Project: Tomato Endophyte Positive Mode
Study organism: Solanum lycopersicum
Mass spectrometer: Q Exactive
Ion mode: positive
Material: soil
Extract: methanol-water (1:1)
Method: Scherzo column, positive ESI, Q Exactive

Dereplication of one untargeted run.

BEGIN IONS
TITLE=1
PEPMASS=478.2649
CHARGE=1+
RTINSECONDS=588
71.0496 6 C4H7O+
81.0338 21 C5H5O+
81.0702 19 C6H9+
83.0858 8 C6H11+
85.0286 100 C4H5O2+
87.0078 35 C3H3O3+
93.0699 9 C7H9+
95.0855 16 C7H11+
97.0286 36 C5H5O2+
97.0649 10 C6H9O+
97.1013 15 C7H13+
99.0442 14 C5H7O2+
105.0184 96 C3H5O4+
107.0856 17 C8H11+
109.0287 48 C6H5O2+
109.1013 7 C8H13+
111.0807 7 C7H11O+
111.1170 29 C8H15+
121.1014 24 C9H13+
125.0964 13 C8H13O+
127.0391 86 C6H7O3+
133.1014 6 C10H13+
135.1169 10 C10H15+
137.1323 9 C10H17+
139.1120 46 C9H15O+
145.0497 18 C6H9O4+
151.0756 7 C9H11O2+
159.0295 9 C6H7O5+
177.1640 60 C13H21+
195.1746 90 C13H23O+
213.0398 19 C9H9O6+
213.1853 58 C13H25O2+
231.0501 25 C9H11O7+
306.2795 20
447.3461 20
448.3511 6
END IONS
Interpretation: Composition C22H40NO10+; not identified further. Estimated probability 0.97.

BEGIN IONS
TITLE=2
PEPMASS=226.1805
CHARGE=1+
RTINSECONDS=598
71.0859 5 C5H11+ (C8H13NO2 lost)
79.0545 11 C6H7+ (C7H17NO2 lost)
81.0701 39 C6H9+ (C7H15NO2 lost)
83.0858 38 C6H11+ (C7H13NO2 lost)
86.0602 5 C4H8NO+ (C9H16O lost)
93.0700 18 C7H9+ (C6H15NO2 lost)
95.0857 31 C7H11+ (C6H13NO2 lost)
97.0649 10 C6H9O+ (C7H15NO lost)
97.1014 20 C7H13+ (C6H11NO2 lost)
100.0759 7 C5H10NO+ (C8H14O lost)
107.0857 27 C8H11+ (C5H13NO2 lost)
109.1013 8 C8H13+ (C5H11NO2 lost)
110.0966 7 C7H12N+ (C6H12O2 lost)
111.0807 10 C7H11O+ (C6H13NO lost)
114.0917 7 C6H12NO+ (C7H12O lost)
121.1014 23 C9H13+ (C4H11NO2 lost)
124.1122 10 C8H14N+ (C5H10O2 lost)
125.0964 5 C8H13O+ (C5H11NO lost)
131.0859 6 C10H11+ (C3H13NO2 lost)
135.1171 6 C10H15+ (C3H9NO2 lost)
138.1281 6 C9H16N+ (C4H8O2 lost)
163.1484 33 C12H19+ (CH5NO2 lost)
167.0183 7
173.1327 9 C13H17+ (2 H2O + NH3 lost)
180.1750 77 C12H22N+ (CH2O2 lost)
181.0155 6
181.1591 13 C12H21O+ (CH3NO lost)
190.0210 5
195.0130 8
198.1855 11 C12H24NO+ (CO lost)
203.0284 5
204.0180 10
208.1699 7 C13H22NO+ (H2O lost)
212.0339 62
221.0393 16
226.1807 100 C13H24NO2+ (precursor)
END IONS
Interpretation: Composition C13H24NO2+; not identified further. Estimated probability 1.00.
Possible structures (probability): 13-amino-13-oxotridecanoic acid, NC(=O)CCCCCCCCCCCC(=O)O as [M+H-H2O]+ (in silico) (9%) | azacyclotetradecane-2,14-dione, O=C1CCCCCCCCCCCC(=O)N1 as [M+H]+ (3%) | 12-(methylamino)-12-oxododecanoic acid, CNC(=O)CCCCCCCCCCC(=O)O as [M+H-H2O]+ (3%) | other (85%)

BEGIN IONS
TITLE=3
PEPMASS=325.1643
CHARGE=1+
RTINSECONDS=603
79.0545 18 C6H7+
81.0702 24 C6H9+
83.0495 8 C5H7O+
91.0543 17 C7H7+
93.0701 20 C7H9+
95.0493 30 C6H7O+
95.0857 15 C7H11+
97.0650 7 C6H9O+
105.0700 15 C8H9+
107.0496 8 C7H7O+
107.0858 16 C8H11+
109.0650 12 C7H9O+
109.1014 17 C8H13+
113.0235 8 C5H5O3+
117.0702 7 C9H9+
119.0858 11 C9H11+
121.1014 12 C9H13+
123.0443 22 C7H7O2+
123.0807 12 C8H11O+
125.0235 9 C6H5O3+
127.0391 8 C6H7O3+ (C11H18O3 lost)
131.0857 12 C10H11+ (C7H14O6 lost)
133.1013 12 C10H13+ (C7H12O6 lost)
135.1168 8 C10H15+ (C7H10O6 lost)
137.0602 9 C8H9O2+ (C9H16O4 lost)
139.0392 22 C7H7O3+ (C10H18O3 lost)
145.1017 9 C11H13+ (C6H12O6 lost)
151.0393 38 C8H7O3+ (C9H18O3 lost)
163.0392 7 C9H7O3+ (C8H18O3 lost)
165.0551 16 C9H9O3+ (C8H16O3 lost)
169.0499 20 C8H9O4+ (C9H16O2 lost)
261.1486 29 C16H21O3+ (CH2O2 + H2O lost)
284.0661 9
289.1436 100 C17H21O4+ (2 H2O lost)
307.1541 45 C17H23O5+ (H2O lost)
325.1631 30 C17H25O6+ (precursor)
END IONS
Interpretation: Composition C17H25O6+; not identified further. Estimated probability 0.96.

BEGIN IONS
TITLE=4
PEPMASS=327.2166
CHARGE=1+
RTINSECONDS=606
79.0545 22 C6H7+
81.0339 8 C5H5O+
81.0701 45 C6H9+
83.0495 8 C5H7O+
83.0858 33 C6H11+
91.0544 9 C7H7+
93.0700 16 C7H9+
95.0493 9 C6H7O+
95.0858 13 C7H11+
97.0652 7 C6H9O+
97.1014 83 C7H13+
99.0805 11 C6H11O+
105.0701 8 C8H9+
107.0857 29 C8H11+
109.0649 8 C7H9O+
109.1013 10 C8H13+
111.0442 8 C6H7O2+
119.0857 8 C9H11+
121.1015 8 C9H13+
123.0806 27 C8H11O+
125.0963 86 C8H13O+
135.0806 11 C9H11O+ (C9H20O4 lost)
135.1176 7 C10H15+ (C8H16O5 lost)
139.1117 12 C9H15O+ (C9H16O4 lost)
145.1015 9 C11H13+ (C7H18O5 lost)
153.0912 12 C9H13O2+ (C9H18O3 lost)
163.1120 14 C11H15O+ (C7H16O4 lost)
165.0911 8 C10H13O2+ (C8H18O3 lost)
171.1021 16 C9H15O3+ (C9H16O2 lost)
189.1125 100 C9H17O4+ (C9H14O lost)
193.1228 8 C12H17O2+ (C6H14O3 lost)
211.1333 7 C12H19O3+ (C6H12O2 lost)
273.1848 14 C18H25O2+ (3 H2O lost)
291.1956 75 C18H27O3+ (2 H2O lost)
299.0547 17
309.2061 44 C18H29O4+ (H2O lost)
END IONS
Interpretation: Ion C18H31O5+, likely [M+H]+ of C18H30O5; structure open. Estimated probability 0.76.

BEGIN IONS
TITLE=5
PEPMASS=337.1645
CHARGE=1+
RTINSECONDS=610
79.0545 20 C6H7+
81.0701 37 C6H9+
91.0544 18 C7H7+
93.0337 8 C6H5O+
93.0701 18 C7H9+
95.0492 10 C6H7O+
95.0857 13 C7H11+
99.0806 14 C6H11O+
103.0543 9 C8H7+
105.0700 15 C8H9+
107.0493 7 C7H7O+
107.0856 9 C8H11+
109.0650 21 C7H9O+
113.0235 7 C5H5O3+
117.0700 12 C9H9+
119.0857 9 C9H11+
121.1015 7 C9H13+
125.0234 6 C6H5O3+
129.0700 11 C10H9+
131.0494 9 C9H7O+
131.0857 12 C10H11+
133.0650 6 C9H9O+
145.0651 6 C10H9O+ (C8H16O5 lost)
145.1014 7 C11H13+ (C7H12O6 lost)
161.0597 6 C10H9O2+ (C8H16O4 lost)
177.0549 33 C10H9O3+ (C8H16O3 lost)
189.0550 17 C11H9O3+ (C7H16O3 lost)
191.0706 9 C11H11O3+ (C7H14O3 lost)
195.0654 7 C10H11O4+ (C8H14O2 lost)
203.0706 7 C12H11O3+ (C6H14O3 lost)
273.1487 33 C17H21O3+ (CH2O2 + H2O lost)
273.1845 9
291.1956 11
301.1433 100 C18H21O4+ (2 H2O lost)
319.1542 10 C18H23O5+ (H2O lost)
337.1647 9 C18H25O6+ (precursor)
END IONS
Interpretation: Ion C18H25O6+, likely [M+H]+ of C18H24O6; structure open. Estimated probability 0.94.

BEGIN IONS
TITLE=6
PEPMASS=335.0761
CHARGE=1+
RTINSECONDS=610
79.0546 3
81.0701 6 C6H9+
91.0542 3
93.0700 4 C7H9+
95.0493 2
95.0856 4
97.0649 3 C6H9O+
105.0700 3 C8H9+
107.0857 3
119.0857 3 C9H11+
121.0650 8 C8H9O+
131.0855 3
150.0552 13
153.0183 3 C7H5O4+ (C9H10O4 lost)
159.0803 3
166.0502 4
187.0392 31 C11H7O3+ (C5H8O5 lost)
215.0342 57 C12H7O4+ (C4H8O4 lost)
216.0415 3
218.1178 6
228.1021 3
243.0291 9 C13H7O5+ (C3H8O3 lost)
246.1124 4
247.0600 5 C13H11O5+ (C3H4O3 lost)
260.0320 5
271.0237 62
275.0550 20 C14H11O6+ (C2H4O2 lost)
289.1792 5
303.0497 81 C15H11O7+ (CH4O lost)
303.1550 3
317.1112 4
335.0764 100 C16H15O8+ (precursor)
END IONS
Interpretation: Ion C16H15O8+, likely [M+H]+ of C16H14O8; structure open. Estimated probability 0.81.

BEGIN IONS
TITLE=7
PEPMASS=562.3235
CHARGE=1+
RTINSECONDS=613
79.0546 5 C6H7+
81.0338 6 C5H5O+
81.0701 6 C6H9+
83.0857 3
85.0285 3
91.0543 6 C7H7+
93.0701 7 C7H9+
95.0857 4
97.1013 4 C7H13+
105.0701 5 C8H9+
107.0857 4 C8H11+
109.0287 4 C6H5O2+
109.1015 3
119.0859 4 C9H11+
125.0961 4
127.0392 11 C6H7O3+
131.0856 4
133.1013 4 C10H13+
223.1334 8 C13H19O3+
273.1848 10 C18H25O2+
291.1954 100 C18H27O3+
365.2342 4 C21H33O5+ (C6H15NO6 lost)
435.2391 11 C24H35O7+ (C3H13NO4 lost)
END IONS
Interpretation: Ion C27H48NO11+, likely [M+NH4]+ of C27H44O11; structure open. Estimated probability 0.94.

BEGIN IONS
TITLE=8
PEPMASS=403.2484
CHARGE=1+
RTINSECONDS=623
79.0545 25 C6H7+
81.0338 17 C5H5O+
81.0701 29 C6H9+
91.0544 30 C7H7+
93.0701 28 C7H9+
95.0856 25 C7H11+
105.0701 40 C8H9+
107.0858 17 C8H11+
117.0700 29 C9H9+
119.0858 31 C9H11+
121.1015 13 C9H13+
129.0700 25 C10H9+
131.0858 48 C10H11+
133.1014 25 C10H13+
143.0858 30 C11H11+
145.0650 13 C10H9O+
145.1016 39 C11H13+
147.1174 17 C11H15+
155.0857 16 C12H11+
157.1016 33 C12H13+
159.0810 13 C11H11O+
159.1173 33 C12H15+
169.1015 24 C13H13+
171.1171 26 C13H15+
173.1324 22 C13H17+
183.1175 18 C14H15+
185.1326 15 C14H17+
195.1171 14 C15H15+
197.1324 13 C15H17+
339.2315 14 C23H31O2+ (CH2O2 + H2O lost)
343.2277 12 C22H31O3+ (C2H4O2 lost)
349.2170 14 C24H29O2+ (3 H2O lost)
357.2292 12
367.2276 56 C24H31O3+ (2 H2O lost)
385.2381 54 C24H33O4+ (H2O lost)
403.2516 100 C24H35O5+ (precursor)
END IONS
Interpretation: Formula only (level 4): C24H34O5, [M+H]+.

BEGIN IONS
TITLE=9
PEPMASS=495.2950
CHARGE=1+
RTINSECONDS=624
79.0546 16 C6H7+
81.0338 41 C5H5O+
81.0702 35 C6H9+
83.0495 10 C5H7O+
83.0858 9 C6H11+
85.0287 16 C4H5O2+
91.0544 15 C7H7+
93.0701 27 C7H9+
95.0493 10 C6H7O+
95.0857 83 C7H11+
97.0284 12 C5H5O2+
105.0700 23 C8H9+
107.0856 19 C8H11+
109.1014 58 C8H13+
117.0700 11 C9H9+
119.0858 41 C9H11+
121.1015 19 C9H13+
123.0806 100 C8H11O+
131.0859 18 C10H11+
133.1014 31 C10H13+
135.1170 72 C10H15+
137.0965 13 C9H13O+
141.0913 18 C8H13O2+
145.1015 17 C11H13+
159.1169 13 C12H15+
171.1168 11 C13H15+
173.1325 9 C13H17+
175.1485 34 C13H19+
193.1593 48 C13H21O+
195.0987 9
211.1695 28 C13H23O2+
441.2631 13 C27H37O5+ (3 H2O lost)
447.3478 15
477.2083 9
477.2830 13
495.2925 20 C27H43O8+ (precursor)
END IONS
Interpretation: Tentative composition C27H43O8+. Estimated probability 0.85.

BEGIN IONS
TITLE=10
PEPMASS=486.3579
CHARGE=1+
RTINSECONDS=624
70.0655 6 C4H8N+
79.0545 7 C6H7+
81.0701 16 C6H9+
83.0858 4 C6H11+
91.0544 8 C7H7+
93.0701 12 C7H9+
95.0856 11 C7H11+
105.0701 12 C8H9+
107.0856 8 C8H11+
109.1013 7 C8H13+
117.0701 13 C9H9+
119.0857 15 C9H11+
121.0648 3
121.1014 5 C9H13+
129.0699 4 C10H9+
131.0858 18 C10H11+
133.1014 10 C10H13+
135.1168 3
143.0857 5 C11H11+
145.1014 26 C11H13+
147.1170 5 C11H15+
157.1017 6 C12H13+
159.1171 19 C12H15+
171.1174 6 C13H15+
173.1328 14 C13H17+
174.1279 5 C12H16N+
185.1331 4 C14H17+
187.1486 8 C14H19+
201.1644 5 C15H21+
228.1760 6 C16H22N+
230.1908 6 C16H24N+
371.2952 29 C25H39O2+ (C5H9NO2 lost)
412.3230 3
440.3532 100 C29H46NO2+ (CH2O2 lost)
486.3625 11 C30H48NO4+ (precursor)
END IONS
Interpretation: Composition C30H48NO4+; not identified further. Estimated probability 0.99.

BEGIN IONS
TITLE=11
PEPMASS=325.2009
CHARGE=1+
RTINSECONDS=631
79.0545 41 C6H7+
81.0701 59 C6H9+
83.0858 17 C6H11+
91.0544 31 C7H7+
93.0700 39 C7H9+
95.0492 19 C6H7O+
95.0856 30 C7H11+
97.0649 100 C6H9O+
97.1013 34 C7H13+
105.0700 31 C8H9+
107.0494 13 C7H7O+
107.0857 42 C8H11+
109.0650 31 C7H9O+
109.1013 46 C8H13+
111.0806 14
119.0857 26 C9H11+
121.0650 13 C8H9O+
121.1013 16 C9H13+
123.0806 27 C8H11O+
125.0963 24 C8H13O+
131.0858 17 C10H11+ (C8H18O5 lost)
133.1014 44 C10H13+ (C8H16O5 lost)
135.0806 17 C9H11O+ (C9H18O4 lost)
137.0962 12 C9H13O+ (C9H16O4 lost)
145.1015 14 C11H13+ (C7H16O5 lost)
151.1119 19 C10H15O+ (C8H14O4 lost)
159.0807 24
189.1123 12 C9H17O4+ (C9H12O lost)
233.1542 20
261.1851 13 C17H25O2+ (CH2O2 + H2O lost)
263.1642 24
271.1694 22 C18H23O2+ (3 H2O lost)
275.2004 21
289.1797 62 C18H25O3+ (2 H2O lost)
307.1904 30 C18H27O4+ (H2O lost)
325.2002 19 C18H29O5+ (precursor)
END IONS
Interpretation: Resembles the [M+H-2H2O]+ spectrum of FA 18:2;O3 (m/z 293.2111); the precursor differs by +O2. That gives C18H29O5+. The scaffold is a hypothesis.

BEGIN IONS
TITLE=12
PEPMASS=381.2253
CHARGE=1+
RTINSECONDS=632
79.0546 2 C6H7+
81.0702 4 C6H9+
84.0810 2
86.0967 1
91.0543 2 C7H7+
93.0701 3 C7H9+
95.0857 3 C7H11+
105.0701 2 C8H9+
107.0857 2 C8H11+
109.0650 1
109.1013 2
112.0759 2
119.0855 2 C9H11+
121.0647 1
121.1016 1
123.0805 2 C8H11O+
126.0916 2
131.0855 2 C10H11+
133.1014 2
135.1169 1
145.1016 1
173.0961 1
291.1701 3
317.1594 5
331.1888 5
336.2268 1
363.2149 41 C19H32NaO5+ (H2O lost)
381.2254 100 C19H34NaO6+ (precursor)
END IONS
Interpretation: Composition C19H34NaO6+; not identified further. Another ion of the same compound would help confirm this. Estimated probability 0.96.
